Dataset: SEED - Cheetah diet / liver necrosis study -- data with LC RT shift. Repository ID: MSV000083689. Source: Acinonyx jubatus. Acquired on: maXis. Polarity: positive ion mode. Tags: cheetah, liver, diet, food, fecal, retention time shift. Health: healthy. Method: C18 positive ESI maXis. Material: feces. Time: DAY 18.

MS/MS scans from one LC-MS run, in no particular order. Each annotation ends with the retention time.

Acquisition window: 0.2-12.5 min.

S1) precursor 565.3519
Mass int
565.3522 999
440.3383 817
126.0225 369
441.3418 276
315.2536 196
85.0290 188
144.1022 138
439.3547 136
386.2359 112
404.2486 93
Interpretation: Ion C27H53N2O8S+, likely [M+H]+ of C27H52N2O8S; structure open. Class: Fatty Acyls. Observed at 5.1 min.
Candidates for C27H52N2O8S [M+H]+, with the chance of each: C[N+](C)(C)CC(CC(=O)[O-])OC(=O)CCCCCCCCCCCCCCCCC(=O)NCCS(=O)(=O)O (in silico) (0.22); other (0.78)
Peak assignments: 85.0290 = C4H5O2+; 126.0225 = C2H8NO3S+; 144.1022 = C7H14NO2+; 315.2536 = C18H35O4+; 386.2359 = C20H36NO4S+ (C7H17NO4 lost); 404.2486 = C20H38NO5S+ (C7H15NO3 lost); 439.3547 = C25H47N2O4+ (C2H6O4S lost); 440.3383 = C25H46NO5+ (C2H7NO3S lost); 565.3522 = precursor

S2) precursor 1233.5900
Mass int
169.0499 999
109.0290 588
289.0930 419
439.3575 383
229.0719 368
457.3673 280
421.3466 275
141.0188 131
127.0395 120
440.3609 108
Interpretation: Ion formula C59H93O27+; adduct and structure open. Class: Organooxygen compounds. Observed at 4.9 min.
Peak assignments: 109.0290 = C6H5O2+; 127.0395 = C6H7O3+; 141.0188 = C6H5O4+; 169.0499 = C8H9O4+; 229.0719 = C10H13O6+; 289.0930 = C12H17O8+; 421.3466 = C30H45O+; 439.3575 = C30H47O2+; 457.3673 = C30H49O3+

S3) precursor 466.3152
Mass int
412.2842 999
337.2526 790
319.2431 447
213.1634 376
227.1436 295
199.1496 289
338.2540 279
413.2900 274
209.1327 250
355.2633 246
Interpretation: [M+H]+ of C26H43NO6. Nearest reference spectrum glycocholic acid, CC(CCC(=O)NCC(=O)O)C1CCC2C3C(O)CC4CC(O)CCC4(C)C3CC(O)C12C; the fit is partial, so an isomer is as likely. Could also be glycohyocholic acid (CC(CCC(=O)NCC(=O)O)C1CCC2C3C(O)C(O)C4CC(O)CCC4(C)C3CCC12C). Compound class: Steroids and steroid derivatives. Observed at 4.9 min.
Peak assignments: 199.1496 = C15H19+; 209.1327 = C16H17+; 213.1634 = C16H21+; 227.1436 = C16H19O+; 319.2431 = C24H31+ (C2H13NO6 lost); 337.2526 = C24H33O+ (C2H11NO5 lost); 412.2842 = C26H38NO3+ (3 H2O lost)

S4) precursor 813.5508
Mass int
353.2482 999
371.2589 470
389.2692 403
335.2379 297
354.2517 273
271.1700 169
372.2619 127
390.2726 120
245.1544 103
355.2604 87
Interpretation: Ion formula C48H77O10+; adduct and structure open. Class: Steroids and steroid derivatives. Observed at 5.0 min.
Peak assignments: 245.1544 = C16H21O2+; 271.1700 = C18H23O2+; 335.2379 = C24H31O+; 353.2482 = C24H33O2+; 371.2589 = C24H35O3+; 389.2692 = C24H37O4+

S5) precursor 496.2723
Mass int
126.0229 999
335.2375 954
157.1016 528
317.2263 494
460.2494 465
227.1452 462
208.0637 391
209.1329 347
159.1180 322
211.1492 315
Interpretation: Ion formula C26H42NO6S+; adduct and structure open. Class: Steroids and steroid derivatives. Observed at 4.1 min.
Peak assignments: 126.0229 = C2H8NO3S+; 157.1016 = C12H13+; 159.1180 = C12H15+; 208.0637 = C7H14NO4S+; 209.1329 = C16H17+; 211.1492 = C16H19+; 317.2263 = C24H29+ (C2H13NO6S lost); 335.2375 = C24H31O+ (C2H11NO5S lost)

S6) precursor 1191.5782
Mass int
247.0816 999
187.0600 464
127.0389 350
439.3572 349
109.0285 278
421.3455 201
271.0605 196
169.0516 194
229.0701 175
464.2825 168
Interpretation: Ion C57H91O26+, likely [M+H]+ of C57H90O26; structure open. Observed at 4.5 min.
Candidates for C57H90O26 [M+H]+, with the chance of each: CC(=O)OCC1OC(OC2C(O)COC(OC3C(O)C(C)(C)CC4C5=CCC6C7(C)CCC(OC8OC(C(=O)O)C(O)C(O)C8OC8OC(CO)C(O)C(O)C8O)C(C)(CO)C7CCC6(C)C5(C)CCC43C)C2O)C(O)C(OC(C)=O)C1O (in silico) (0.11); CC(=O)OCC1OC(OC2C(O)COC(OC3C(O)C(C)(C)CC4C5=CCC6C7(C)CCC(OC8OC(C(=O)O)C(O)C(O)C8OC8OC(CO)C(O)C(O)C8O)C(C)(CO)C7CCC6(C)C5(C)CCC43C)C2O)C(O)C(O)C1OC(C)=O (in silico) (0.09); other (0.80)
Peak assignments: 109.0285 = C6H5O2+; 127.0389 = C6H7O3+; 187.0600 = C8H11O5+; 247.0816 = C10H15O7+; 271.0605 = C15H11O5+; 439.3572 = C30H47O2+

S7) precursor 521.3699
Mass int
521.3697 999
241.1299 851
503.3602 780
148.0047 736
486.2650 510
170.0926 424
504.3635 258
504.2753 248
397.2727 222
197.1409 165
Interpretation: Ion C28H49N4O5+, likely [M+H]+ of C28H48N4O5; structure open. Observed at 5.1 min.
Candidates for C28H48N4O5 [M+H]+, with the chance of each: CCCCCCC(O)CC=CCCCCCCCC(=O)NCCC(=O)NC(Cc1cncn1C)C(=O)O (in silico) (0.16); other (0.84)
Peak assignments: 170.0926 = C7H12N3O2+; 197.1409 = C9H17N4O+; 241.1299 = C10H17N4O3+; 397.2727 = C21H37N2O5+ (C7H12N2 lost); 503.3602 = C28H47N4O4+ (H2O lost); 521.3697 = precursor

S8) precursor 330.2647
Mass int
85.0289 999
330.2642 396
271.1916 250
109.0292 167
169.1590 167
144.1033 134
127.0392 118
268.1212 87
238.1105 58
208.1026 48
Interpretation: [M+H]+ of CAR 11:0, C18H35NO4 (rule-based lipid annotation). The spectrum gives chain length, not branching or attachment site. Observed at 5.2 min.
Peak assignments: 85.0289 = C4H5O2+; 109.0292 = C6H5O2+; 127.0392 = C6H7O3+; 144.1033 = C7H14NO2+ (C11H22O2 lost); 169.1590 = C11H21O+ (C7H15NO3 lost); 271.1916 = C15H27O4+ (C3H9N lost); 330.2642 = precursor

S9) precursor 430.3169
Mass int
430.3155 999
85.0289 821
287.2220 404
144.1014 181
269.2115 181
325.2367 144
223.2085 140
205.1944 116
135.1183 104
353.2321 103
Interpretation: Level 3: CAR 16:1;O2 | C23H43NO6 | [M+H]+. The places of the oxygens and of any double bond are not determined. Observed at 5.3 min.
Peak assignments: 85.0289 = C4H5O2+; 144.1014 = C7H14NO2+; 269.2115 = C16H29O3+ (C7H15NO3 lost); 287.2220 = C16H31O4+ (C7H13NO2 lost); 325.2367 = C19H33O4+ (C4H11NO2 lost); 353.2321 = C20H33O5+ (C3H11NO lost); 430.3155 = precursor

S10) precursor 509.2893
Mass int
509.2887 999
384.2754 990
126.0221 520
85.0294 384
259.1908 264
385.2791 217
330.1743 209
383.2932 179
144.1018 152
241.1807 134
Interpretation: Ion C23H45N2O8S+, likely [M+H]+ of C23H44N2O8S; structure open. Class: Fatty Acyls. Observed at 4.2 min.
Candidates for C23H44N2O8S [M+H]+, with the chance of each: C[N+](C)(C)CC(CC(=O)[O-])OC(=O)CCCCCCCCCCCCC(=O)NCCS(=O)(=O)O (in silico) (0.22); other (0.78)
Peak assignments: 85.0294 = C4H5O2+; 126.0221 = C2H8NO3S+; 144.1018 = C7H14NO2+; 241.1807 = C14H25O3+; 259.1908 = C14H27O4+; 330.1743 = C16H28NO4S+ (C7H17NO4 lost); 383.2932 = C21H39N2O4+ (C2H6O4S lost); 384.2754 = C21H38NO5+ (C2H7NO3S lost); 509.2887 = precursor

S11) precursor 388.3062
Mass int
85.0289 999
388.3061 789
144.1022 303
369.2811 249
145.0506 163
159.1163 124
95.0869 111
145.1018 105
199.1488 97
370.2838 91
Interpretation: [M+H]+ of CAR 14:0;O, C21H41NO5 (rule-based lipid annotation). The places of the oxygens and of any double bond are not determined. Observed at 5.6 min.
Peak assignments: 85.0289 = C4H5O2+; 144.1022 = C7H14NO2+; 145.0506 = C6H9O4+; 145.1018 = C11H13+; 159.1163 = C12H15+; 199.1488 = C15H19+ (C6H23NO5 lost); 388.3061 = precursor

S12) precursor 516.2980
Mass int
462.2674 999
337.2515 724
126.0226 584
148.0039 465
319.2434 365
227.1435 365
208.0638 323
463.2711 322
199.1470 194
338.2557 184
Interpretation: Taurocholic acid, CC(CCC(=O)NCCS(=O)(=O)O)C1CCC2C3C(O)CC4CC(O)CCC4(C)C3CC(O)C12C or a close isomer (C26H45NO7S, [M+H]+). Class: Steroids and steroid derivatives. Observed at 4.0 min.
Candidates for C26H45NO7S [M+H]+, with the chance of each: CC(CCC(=O)NCCS(=O)(=O)O)C1CCC2C3(O)CCC4CC(O)CCC4(C)C3CC(O)C12C (0.06); Taurocholic acid, CC(CCC(=O)NCCS(=O)(=O)O)C1CCC2C3C(O)CC4CC(O)CCC4(C)C3CC(O)C12C (0.05); other (0.89)
Peak assignments: 126.0226 = C2H8NO3S+; 208.0638 = C7H14NO4S+; 227.1435 = C16H19O+; 319.2434 = C24H31+ (C2H15NO7S lost); 462.2674 = C26H40NO4S+ (3 H2O lost)

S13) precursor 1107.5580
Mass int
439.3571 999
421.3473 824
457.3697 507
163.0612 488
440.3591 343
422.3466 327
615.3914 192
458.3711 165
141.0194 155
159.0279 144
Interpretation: [M+H]+ of C53H86O24; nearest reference OC1C(O)C(C(=O)O)OC(OC2CCC3(C)C(CCC4(C)C3CC=C3C5CC(C)(C)C(O)C(OC6OCC(O)C(OC7OC(CO)C(O)C(O)C7O)C6O)C5(C)CCC34C)C2(C)CO)C1OC1OC(CO)C(O)C(O)C1O, or a close isomer. (Prenol lipids). Observed at 4.6 min.
Peak assignments: 141.0194 = C6H5O4+; 163.0612 = C6H11O5+; 421.3473 = C30H45O+; 439.3571 = C30H47O2+; 457.3697 = C30H49O3+; 615.3914 = C36H55O8+

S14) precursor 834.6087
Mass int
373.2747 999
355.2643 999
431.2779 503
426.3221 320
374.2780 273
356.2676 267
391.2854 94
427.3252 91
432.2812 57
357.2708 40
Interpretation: Ion formula C48H84NO10+; adduct and structure open. Class: Steroids and steroid derivatives. Observed at 5.3 min.
Peak assignments: 355.2643 = C24H35O2+; 373.2747 = C24H37O3+; 391.2854 = C24H39O4+; 426.3221 = C24H44NO5+

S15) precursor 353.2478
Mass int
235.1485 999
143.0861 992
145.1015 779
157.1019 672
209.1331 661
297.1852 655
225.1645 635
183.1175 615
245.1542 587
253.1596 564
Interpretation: Ion formula C24H33O2+; adduct and structure open. Class: Steroids and steroid derivatives. Possibly formed in the source. Observed at 5.0 min.
Peak assignments: 143.0861 = C11H11+; 145.1015 = C11H13+; 157.1019 = C12H13+ (C12H20O2 lost); 183.1175 = C14H15+ (C10H18O2 lost); 209.1331 = C16H17+ (C8H16O2 lost); 225.1645 = C17H21+ (C7H12O2 lost); 235.1485 = C18H19+ (C6H14O2 lost); 245.1542 = C16H21O2+ (C8H12 lost); 253.1596 = C18H21O+ (C6H12O lost); 297.1852 = C20H25O2+ (C4H8 lost)

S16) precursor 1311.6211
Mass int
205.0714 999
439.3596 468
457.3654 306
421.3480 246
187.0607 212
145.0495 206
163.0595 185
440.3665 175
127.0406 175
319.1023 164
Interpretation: Ion formula C61H99O30+; adduct and structure open. Class: Organooxygen compounds. Observed at 4.2 min.
Peak assignments: 145.0495 = C6H9O4+; 187.0607 = C8H11O5+; 205.0714 = C8H13O6+; 319.1023 = C13H19O9+; 421.3480 = C30H45O+; 439.3596 = C30H47O2+; 440.3665 = C30H48O2+•

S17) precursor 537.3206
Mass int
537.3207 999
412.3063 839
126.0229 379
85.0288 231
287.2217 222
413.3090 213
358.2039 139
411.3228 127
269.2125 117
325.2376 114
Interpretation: Ion C25H49N2O8S+, likely [M+H]+ of C25H48N2O8S; structure open. Class: Fatty Acyls. Observed at 4.7 min.
Candidates for C25H48N2O8S [M+H]+, with the chance of each: C[N+](C)(C)CC(CC(=O)[O-])OC(=O)CCCCCCCCCCCCCCC(=O)NCCS(=O)(=O)O (in silico) (0.22); other (0.78)
Peak assignments: 85.0288 = C4H5O2+; 126.0229 = C2H8NO3S+; 269.2125 = C16H29O3+; 287.2217 = C16H31O4+; 325.2376 = C19H33O4+; 411.3228 = C23H43N2O4+ (C2H6O4S lost); 412.3063 = C23H42NO5+ (C2H7NO3S lost); 537.3207 = precursor

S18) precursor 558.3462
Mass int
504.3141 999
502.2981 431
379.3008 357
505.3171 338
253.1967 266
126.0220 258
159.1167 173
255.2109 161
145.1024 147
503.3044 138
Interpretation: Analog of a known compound (CC(CCC(O)C(C)C(=O)NCCS(=O)(=O)O)C1CCC2C3C(O)CC4CC(O)CCC4(C)C3CC(O)C12C); mass difference -15.9949, -O. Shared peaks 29, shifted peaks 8. Ion C29H52NO7S+, neutral C29H51NO7S. Likely change: one oxygen fewer (a deoxy form). The link is tentative. Observed at 5.2 min.
Peak assignments: 126.0220 = C2H8NO3S+; 145.1024 = C11H13+; 159.1167 = C12H15+; 253.1967 = C19H25+; 255.2109 = C19H27+; 379.3008 = C27H39O+ (C2H13NO6S lost); 504.3141 = C29H46NO4S+ (3 H2O lost)

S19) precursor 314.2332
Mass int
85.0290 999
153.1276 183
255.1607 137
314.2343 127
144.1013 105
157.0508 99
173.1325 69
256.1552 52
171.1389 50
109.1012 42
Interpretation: CAR 10:1, C17H31NO4, [M+H]+; acylcarnitine by its class-specific fragments. The chain is known only by its carbons and double bonds. Observed at 4.6 min.
Peak assignments: 85.0290 = C4H5O2+; 109.1012 = C8H13+; 153.1276 = C10H17O+ (C7H15NO3 lost); 157.0508 = C7H9O4+ (C10H23N lost); 171.1389 = C10H19O2+ (C7H13NO2 lost); 255.1607 = C14H23O4+ (C3H9N lost); 256.1552 = C13H22NO4+ (C4H10 lost); 314.2343 = precursor

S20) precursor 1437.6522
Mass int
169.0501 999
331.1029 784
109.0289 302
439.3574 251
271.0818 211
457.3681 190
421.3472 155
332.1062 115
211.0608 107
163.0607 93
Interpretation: Neutral formula C67H104O33 ([M+H]+); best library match soyasaponin Ab, SMILES CC(=O)OCC1OC(OC2C(O)COC(OC3C(O)C(C)(C)CC4C5=CCC6C7(C)CCC(OC8OC(C(=O)O)C(O)C(O)C8OC8OC(CO)C(O)C(O)C8OC8OC(CO)C(O)C(O)C8O)C(C)(CO)C7CCC6(C)C5(C)CCC43C)C2O)C(OC(C)=O)C(OC(C)=O)C1OC(C)=O. Isomers are not excluded. Belongs to Lipids and lipid-like molecules / Prenol lipids. Observed at 5.0 min.

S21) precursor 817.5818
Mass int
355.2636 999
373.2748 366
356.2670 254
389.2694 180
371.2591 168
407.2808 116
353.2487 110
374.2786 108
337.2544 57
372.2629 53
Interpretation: Ion formula C48H81O10+; adduct and structure open. Class: Steroids and steroid derivatives. Observed at 4.7 min.
Candidates for C24H40O5 [2M+H]+, with the chance of each: Muricholic acid, CC(CCC(=O)O)C1CCC2C3C(O)C(O)C4CC(O)CCC4(C)C3CCC12C (0.30); CC(CCC(=O)O)C1CCC2C3C(O)CC4CC(O)CCC4(C)C3C(O)CC12C (0.07); other (0.63)
Peak assignments: 337.2544 = C24H33O+; 353.2487 = C24H33O2+; 355.2636 = C24H35O2+; 371.2591 = C24H35O3+; 373.2748 = C24H37O3+; 389.2694 = C24H37O4+; 407.2808 = C24H39O5+

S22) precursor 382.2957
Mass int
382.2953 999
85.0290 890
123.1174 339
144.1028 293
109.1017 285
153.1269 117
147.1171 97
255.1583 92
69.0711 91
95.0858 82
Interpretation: Ion formula C22H40NO4+; adduct and structure open. Observed at 5.7 min.
Peak assignments: 69.0711 = C5H9+; 85.0290 = C4H5O2+; 95.0858 = C7H11+; 109.1017 = C8H13+; 123.1174 = C9H15+; 144.1028 = C7H14NO2+; 147.1171 = C11H15+; 382.2953 = precursor

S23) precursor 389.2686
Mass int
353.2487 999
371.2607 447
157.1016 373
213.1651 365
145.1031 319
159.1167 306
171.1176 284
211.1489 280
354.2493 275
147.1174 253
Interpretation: Ion formula C24H37O4+; adduct and structure open. Class: Steroids and steroid derivatives. Observed at 4.3 min.
Peak assignments: 147.1174 = C11H15+; 157.1016 = C12H13+; 159.1167 = C12H15+; 171.1176 = C13H15+; 211.1489 = C16H19+ (C8H18O4 lost); 213.1651 = C16H21+ (C8H16O4 lost); 353.2487 = C24H33O2+ (2 H2O lost); 371.2607 = C24H35O3+ (H2O lost)

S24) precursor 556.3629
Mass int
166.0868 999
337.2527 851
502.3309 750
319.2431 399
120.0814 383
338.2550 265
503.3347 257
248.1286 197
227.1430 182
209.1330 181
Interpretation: C33H49NO6, seen as [M+H]+. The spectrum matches Phe-CA, CC(CCC(=O)NC(Cc1ccccc1)C(=O)O)C1CCC2C3C(O)CC4CC(O)CCC4(C)C3CC(O)C12C (MSI level 2). Observed at 5.7 min.
Peak assignments: 120.0814 = C8H10N+ phenylalanine immonium; 166.0868 = C9H12NO2+ (piece *NC(Cc1ccccc1)C(=O)O); 209.1330 = C16H17+; 227.1430 = C16H19O+; 248.1286 = C14H18NO3+ (piece *C(C)CCC(=O)NC(Cc1ccccc1)C(=O)O); 319.2431 = C24H31+; 337.2527 = C24H33O+

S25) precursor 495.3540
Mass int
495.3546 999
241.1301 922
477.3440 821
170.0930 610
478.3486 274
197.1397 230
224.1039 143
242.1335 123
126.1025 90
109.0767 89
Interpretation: Ion C26H47N4O5+, likely [M+H]+ of C26H46N4O5; structure open. Observed at 4.8 min.
Candidates for C26H46N4O5 [M+H]+, with the chance of each: CCCCCCCCCCCCCC(O)CC(=O)NCCC(=O)NC(Cc1cncn1C)C(=O)O (in silico) (0.06); Cn1cncc1CC(NC(=O)CCNC(=O)CCCCCCCCCCCCCCCO)C(=O)O (in silico) (0.04); other (0.90)
Peak assignments: 109.0767 = C6H9N2+; 126.1025 = C6H12N3+; 170.0930 = C7H12N3O2+; 197.1397 = C9H17N4O+; 224.1039 = C10H14N3O3+; 241.1301 = C10H17N4O3+; 477.3440 = C26H45N4O4+ (H2O lost); 495.3546 = precursor

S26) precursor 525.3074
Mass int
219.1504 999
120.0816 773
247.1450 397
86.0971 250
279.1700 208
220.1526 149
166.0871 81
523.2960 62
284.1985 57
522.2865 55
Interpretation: Ion C29H41N4O5+, likely [M+H]+ of C29H40N4O5; structure open. Observed at 4.3 min.
Candidates for C29H40N4O5 [M+H]+, with the chance of each: CC(C)CC(NC(=O)C(NC(=O)C(N)Cc1ccccc1)C(C)C)C(=O)NC(Cc1ccccc1)C(=O)O (in silico) (0.18); CCC(C)C(NC(=O)C(NC(=O)C(N)Cc1ccccc1)C(C)C)C(=O)NC(Cc1ccccc1)C(=O)O (in silico) (0.05); other (0.77)
Peak assignments: 86.0971 = C5H12N+; 120.0816 = C8H10N+; 166.0871 = C9H12NO2+; 219.1504 = C13H19N2O+; 247.1450 = C14H19N2O2+; 279.1700 = C15H23N2O3+; 284.1985 = C14H26N3O3+

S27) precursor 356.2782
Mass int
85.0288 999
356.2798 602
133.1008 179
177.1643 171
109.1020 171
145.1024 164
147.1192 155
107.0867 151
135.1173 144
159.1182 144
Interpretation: acylcarnitine; CAR 13:1; C20H37NO4; [M+H]+. The chain is known only by its carbons and double bonds. Observed at 5.5 min.
Peak assignments: 85.0288 = C4H5O2+; 107.0867 = C8H11+; 109.1020 = C8H13+; 133.1008 = C10H13+; 135.1173 = C10H15+; 145.1024 = C11H13+; 159.1182 = C12H15+ (C8H23NO4 lost); 177.1643 = C13H21+ (C7H17NO4 lost); 356.2798 = precursor

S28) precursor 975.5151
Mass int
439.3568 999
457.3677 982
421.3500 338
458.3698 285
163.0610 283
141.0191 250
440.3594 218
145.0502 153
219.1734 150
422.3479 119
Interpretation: Ion C48H79O20+, likely [M+H]+ of C48H78O20; structure open. Observed at 4.4 min.
Peak assignments: 141.0191 = C6H5O4+; 145.0502 = C6H9O4+; 163.0610 = C6H11O5+; 421.3500 = C30H45O+; 439.3568 = C30H47O2+; 457.3677 = C30H49O3+

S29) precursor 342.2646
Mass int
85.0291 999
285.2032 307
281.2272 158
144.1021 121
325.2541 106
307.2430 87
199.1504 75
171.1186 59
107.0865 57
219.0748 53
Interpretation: acylcarnitine; CAR 12:1; C19H35NO4; [M+H]+. The chain is known only by its carbons and double bonds. Observed at 5.4 min.
Peak assignments: 85.0291 = C4H5O2+; 107.0865 = C8H11+; 144.1021 = C7H14NO2+ (C12H22O2 lost)

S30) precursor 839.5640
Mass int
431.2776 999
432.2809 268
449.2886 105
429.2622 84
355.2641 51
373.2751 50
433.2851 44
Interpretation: Ion formula C48H80NaO10+; adduct and structure open. Class: Steroids and steroid derivatives. Observed at 4.9 min.
Peak assignments: 355.2641 = C24H35O2+; 373.2751 = C24H37O3+; 429.2622 = C24H38NaO5+; 431.2776 = C24H40NaO5+; 449.2886 = C24H42NaO6+

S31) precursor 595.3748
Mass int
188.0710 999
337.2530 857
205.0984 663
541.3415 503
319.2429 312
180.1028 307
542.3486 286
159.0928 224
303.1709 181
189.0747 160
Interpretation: Trp-CA, C35H50N2O6, [M+H]+, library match (level 2). SMILES CC(CCC(=O)NC(Cc1c[nH]c2ccccc12)C(=O)O)C1CCC2C3C(O)CC4CC(O)CCC4(C)C3CC(O)C12C Stereochemistry is not determined. Observed at 5.6 min.
Peak assignments: 159.0928 = C10H11N2+ tryptophan immonium; 188.0710 = C11H10NO2+ (piece *C(Cc1c[nH]c2ccccc12)C(=O)O); 205.0984 = C11H13N2O2+ (piece *NC(Cc1c[nH]c2ccccc12)C(=O)O); 319.2429 = C24H31+; 337.2530 = C24H33O+; 542.3486 = C32H48NO6+ (C3H3N lost)

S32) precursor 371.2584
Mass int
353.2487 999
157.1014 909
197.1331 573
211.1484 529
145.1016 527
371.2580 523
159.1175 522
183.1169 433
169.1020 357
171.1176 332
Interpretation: Ion formula C24H35O3+; adduct and structure open. Class: Steroids and steroid derivatives. Observed at 4.7 min.
Peak assignments: 145.1016 = C11H13+; 157.1014 = C12H13+; 159.1175 = C12H15+; 169.1020 = C13H13+; 171.1176 = C13H15+; 183.1169 = C14H15+ (C10H20O3 lost); 197.1331 = C15H17+ (C9H18O3 lost); 211.1484 = C16H19+ (C8H16O3 lost); 353.2487 = C24H33O2+ (H2O lost); 371.2580 = precursor
